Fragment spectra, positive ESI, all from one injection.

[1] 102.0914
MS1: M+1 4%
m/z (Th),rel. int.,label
51.081,50,
58.065,74,C3H8N+ loss of C2H4O
60.045,999,C2H6NO+ loss of C3H6
102.092,61,C5H12NO+ precursor
What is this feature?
The ion is C5H12NO+. Possibly formed in the source. Eluted at 3.3 min. Collision energy 35.

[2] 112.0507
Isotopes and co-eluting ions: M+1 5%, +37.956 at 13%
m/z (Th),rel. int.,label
52.018,19,C3H2N+ loss of CH4N2O
67.029,57,C3H3N2+ loss of CH3NO
68.013,66,C3H2NO+ loss of CH4N2
69.045,152,C3H5N2+ loss of HNCO
94.040,68,C4H4N3+ loss of H2O
95.025,400,C4H3N2O+ loss of NH3
112.051,999,C4H6N3O+ precursor
Identity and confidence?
Cytosine, C4H5N3O, [M+H]+, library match (level 2). SMILES N=c1ccnc(O)[nH]1. Compound class: Diazines. Eluted at 3.3 min. Collision energy 35.

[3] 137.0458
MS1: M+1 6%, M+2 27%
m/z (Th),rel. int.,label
55.029,46,C2H3N2+ loss of C3H2N2O
55.968,34,
55.985,29,
81.070,56,
81.108,32,
82.040,50,C3H4N3+ loss of C2HNO
92.025,43,C4H2N3+ loss of CH3NO
94.041,72,C4H4N3+ loss of HNCO
95.086,38,
100.111,34,
110.035,200,C4H4N3O+ loss of HCN
119.036,188,C5H3N4+ loss of H2O
137.046,999,C5H5N4O+ precursor
Identity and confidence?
Neutral formula C5H4N4O ([M+H]+); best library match Hypoxanthine, SMILES [nH]1cnc2[nH]cnc2c1=O. Belongs to Imidazopyrimidines. Eluted at 3.4 min. Collision energy 35.

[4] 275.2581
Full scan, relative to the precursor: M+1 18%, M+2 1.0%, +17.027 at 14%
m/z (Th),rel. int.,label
57.043,25,
57.070,372,C4H9+
59.050,999,C3H7O+
69.070,37,
71.086,713,C5H11+
83.086,27,
84.879,26,
85.102,626,C6H13+
117.091,80,C6H13O2+
153.148,22,
244.871,26,
Annotation?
Ion C16H35O3+, likely [M+H]+ of C16H34O3; structure open. Eluted at 3.4 min. Collision energy 35.
Candidates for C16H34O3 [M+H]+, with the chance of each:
  1-(1-decoxypropan-2-yloxy)propan-2-ol, CCCCCCCCCCOCC(C)OCC(C)O, p=0.11
  CC(C)CCCC(C)CCOCC(C)OCC(C)O (in silico), p=0.08
  not listed, p=0.81

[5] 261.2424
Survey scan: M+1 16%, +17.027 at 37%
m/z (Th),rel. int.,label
57.070,302,C4H9+
59.050,999,C3H7O+
63.007,43,
68.059,44,
71.086,320,C5H11+
79.012,53,
81.892,49,
85.101,175,C6H13+
98.943,53,
103.076,262,C5H11O2+
112.896,711,
188.842,46,
Identity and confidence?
Ion C15H33O3+, likely [M+H]+ of C15H32O3; structure open. Likely class: Organooxygen compounds. Eluted at 3.4 min. Collision energy 35.
Candidates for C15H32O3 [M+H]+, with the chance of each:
  1-[2-(2-methoxyethoxy)ethoxy]decane, CCCCCCCCCCOCCOCCOC, p=0.45
  not listed, p=0.55

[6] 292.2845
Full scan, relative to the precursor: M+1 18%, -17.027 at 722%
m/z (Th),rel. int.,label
57.034,36,
57.070,430,C4H9+
59.050,999,C3H7O+
69.070,32,
71.086,438,C5H11+
85.102,396,C6H13+
94.966,23,
99.117,24,
117.092,147,C6H13O2+
135.102,97,C6H15O3+
159.028,27,
177.850,24,
248.280,25,
266.002,22,
What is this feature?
Ion C16H38NO3+, likely [M+NH4]+ of C16H34O3; structure open. Eluted at 3.4 min. Collision energy 35.

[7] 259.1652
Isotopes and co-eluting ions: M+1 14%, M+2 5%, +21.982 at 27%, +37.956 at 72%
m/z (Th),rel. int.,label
72.081,72,C4H10N+
96.081,77,C6H10N+
101.060,88,C5H9O2+
114.092,999,C6H12NO+
182.051,70,
Best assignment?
The ion is C12H23N2O4+. Likely class: Carboxylic acids and derivatives. Eluted at 3.4 min. Collision energy 35.
Candidates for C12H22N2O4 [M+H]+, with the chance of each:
  CC(C)C(COC(=O)C(NC=O)C(C)C)NC=O, p=0.04
  COC(=O)CCCNC(=O)CN1CCCC(O)C1, p=0.03
  CC(=O)NCCCCNC(=O)CCCCC(=O)O (in silico), p=0.03
  not listed, p=0.90

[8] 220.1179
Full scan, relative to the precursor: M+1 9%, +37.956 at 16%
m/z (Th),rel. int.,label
67.055,129,
70.029,132,
72.045,145,C3H6NO+
90.056,999,C3H8NO2+
116.035,181,C4H6NO3+
124.076,123,C7H10NO+ loss of C2H8O4
149.981,167,
150.003,125,
184.098,205,C9H14NO3+ loss of 2 H2O
202.108,347,C9H16NO4+ loss of H2O
220.119,277,C9H18NO5+ precursor
Best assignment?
Level 3: C9H17NO5 | [M+H]+ | pantothenic acid or isomer | CC(C)(CO)C(O)C(=O)NCCC(=O)O. Class: Organic oxygen compounds / Organooxygen compounds. Eluted at 3.4 min. Collision energy 35.

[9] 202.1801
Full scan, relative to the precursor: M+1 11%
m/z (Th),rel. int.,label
58.066,19,
59.050,10,
62.060,310,C2H8NO+
67.055,22,C5H7+
81.070,50,C6H9+
83.086,14,C6H11+
84.081,142,C5H10N+ tetrahydropyridinium (piperidine type)
85.065,133,C5H9O+
102.092,970,C5H12NO+
123.117,41,C9H15+ loss of C2H9NO2
146.118,19,
202.181,999,C11H24NO2+ precursor
Annotation?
4-Hydroxy-1-(2-hydroxyethyl)-2,2,6,6-tetramethylpiperidine, C11H23NO2, [M+H]+, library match (level 2). SMILES CC1(C)CC(O)CC(C)(C)N1CCO. Eluted at 3.4 min. Collision energy 35.

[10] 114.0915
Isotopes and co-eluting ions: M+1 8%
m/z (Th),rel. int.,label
55.018,32,C3H3O+ loss of C3H9N
55.055,71,C4H7+ loss of C2H5NO
56.056,15,
67.055,18,C5H7+ loss of CH5NO
68.050,18,C4H6N+ loss of C2H6O
69.070,138,C5H9+ loss of CH3NO
72.081,23,C4H10N+ loss of C2H2O
79.055,164,C6H7+ loss of H2O + NH3
96.081,97,C6H10N+ loss of H2O
97.065,28,C6H9O+ loss of NH3
105.045,13,
106.962,12,
114.092,999,C6H12NO+ precursor
Best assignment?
The ion is C6H12NO+. Eluted at 3.4 min. Collision energy 35.

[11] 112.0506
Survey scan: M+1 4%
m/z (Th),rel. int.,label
91.076,87,
94.040,97,C4H4N3+ loss of H2O
95.024,319,C4H3N2O+ loss of NH3
112.051,999,C4H6N3O+ precursor
Annotation?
Ion C4H6N3O+, likely [M+H]+ of C4H5N3O; structure open. Eluted at 3.4 min. Collision energy 35.
Candidates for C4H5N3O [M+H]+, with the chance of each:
  Cytosine, N=c1ccnc(O)[nH]1, p=0.37
  1H-pyrazole-3-carboxamide, NC(=O)c1cc[nH]n1, p=0.03
  not listed, p=0.60

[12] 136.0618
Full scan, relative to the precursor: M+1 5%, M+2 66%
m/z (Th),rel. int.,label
94.040,100,C4H4N3+ loss of CH2N2
119.036,276,C5H3N4+ loss of NH3
126.976,70,
136.062,999,C5H6N5+ precursor
What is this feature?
The ion is C5H6N5+. Eluted at 3.4 min. Collision energy 35.

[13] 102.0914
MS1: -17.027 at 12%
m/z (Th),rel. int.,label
58.065,94,C3H8N+ loss of C2H4O
60.045,999,C2H6NO+ loss of C3H6
74.068,50,
102.092,56,C5H12NO+ precursor
Which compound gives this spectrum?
The ion is C5H12NO+. Possibly formed in the source. Eluted at 3.4 min. Collision energy 35.

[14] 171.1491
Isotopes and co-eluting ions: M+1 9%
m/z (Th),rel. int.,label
55.055,335,C4H7+
58.066,957,C3H8N+
72.045,893,C3H6NO+ loss of C6H13N
89.071,435,C3H9N2O+ loss of C6H10
112.896,357,
132.834,162,
154.123,168,C9H16NO+ loss of NH3
171.150,999,C9H19N2O+ precursor
Which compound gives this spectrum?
Ion C9H19N2O+, likely [M+H]+ of C9H18N2O; structure open. Eluted at 3.4 min. Collision energy 35.

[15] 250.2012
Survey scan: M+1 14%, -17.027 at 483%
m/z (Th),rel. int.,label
57.034,999,C3H5O+
59.050,448,C3H7O+
81.070,85,C6H9+
99.081,62,C6H11O+
157.123,122,C9H17O2+ loss of C3H11NO2
204.090,69,
218.823,62,
What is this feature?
Best ion formula, uncertain: C12H28NO4+. Eluted at 3.5 min. Collision energy 35.

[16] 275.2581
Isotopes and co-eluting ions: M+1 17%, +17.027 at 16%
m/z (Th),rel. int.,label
57.070,406,C4H9+
59.050,999,C3H7O+
69.070,57,C5H9+
71.086,714,C5H11+
85.102,553,C6H13+
116.021,27,
117.092,56,C6H13O2+
119.130,28,
Which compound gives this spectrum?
Ion C16H35O3+, likely [M+H]+ of C16H34O3; structure open. Eluted at 3.5 min. Collision energy 35.
Candidates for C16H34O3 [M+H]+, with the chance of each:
  1-(1-decoxypropan-2-yloxy)propan-2-ol, CCCCCCCCCCOCC(C)OCC(C)O, p=0.11
  CC(C)CCCC(C)CCOCC(C)OCC(C)O (in silico), p=0.08
  not listed, p=0.81

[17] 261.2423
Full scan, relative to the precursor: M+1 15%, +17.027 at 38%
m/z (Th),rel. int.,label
57.070,378,C4H9+
59.050,999,C3H7O+
71.086,293,C5H11+
85.102,170,C6H13+
103.076,287,C5H11O2+
112.896,675,
What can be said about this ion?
Ion C15H33O3+, likely [M+H]+ of C15H32O3; structure open. Likely class: Organooxygen compounds. Eluted at 3.5 min. Collision energy 35.
Candidates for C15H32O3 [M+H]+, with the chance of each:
  1-[2-(2-methoxyethoxy)ethoxy]decane, CCCCCCCCCCOCCOCCOC, p=0.45
  not listed, p=0.55

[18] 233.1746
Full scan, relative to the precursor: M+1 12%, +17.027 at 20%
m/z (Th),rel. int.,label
57.034,999,C3H5O+
59.050,370,C3H7O+
82.868,84,
198.854,76,
205.156,77,
Identity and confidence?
The ion is C12H25O4+. Eluted at 3.5 min. Collision energy 35.
Candidates, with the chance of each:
  Tetrapropylene glycol, CC(O)COC(C)COC(C)COC(C)CO as [M+H-H2O]+, p=0.05
  3-[3-(3-prop-2-enoxypropoxy)propoxy]propan-1-ol, C=CCOCCCOCCCOCCCO as [M+H]+, p=0.04
  CC=COC(C)COCC(C)OCC(C)O as [M+H]+ (in silico), p=0.04
  not listed, p=0.87

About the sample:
Species: Vibrio cholerae
MS platform: Thermo Fusion Orbitrap
Sample metadata: material: bacterial cells; strain: N16961 background; method: hilic pos; factor: mutanat; sample source: Bacterial origin
Study: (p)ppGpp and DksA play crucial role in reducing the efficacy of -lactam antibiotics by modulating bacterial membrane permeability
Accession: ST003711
